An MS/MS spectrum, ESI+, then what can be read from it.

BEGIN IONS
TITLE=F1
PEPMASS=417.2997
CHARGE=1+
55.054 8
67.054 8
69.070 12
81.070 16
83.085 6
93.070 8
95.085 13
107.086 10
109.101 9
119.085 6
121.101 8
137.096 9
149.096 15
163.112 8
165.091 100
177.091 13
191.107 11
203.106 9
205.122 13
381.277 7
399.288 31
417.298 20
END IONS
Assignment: Fragment formulas: 399.288 C26H39O3+, 165.091 C10H13O2+, 149.096 C10H13O+, 81.070 C6H9+. Ion formula C26H41O4+; adduct and structure open. Confidence 1.00. Observed at 7.8 min.

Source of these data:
Species: Mus musculus
MS platform: Q Exactive
Project: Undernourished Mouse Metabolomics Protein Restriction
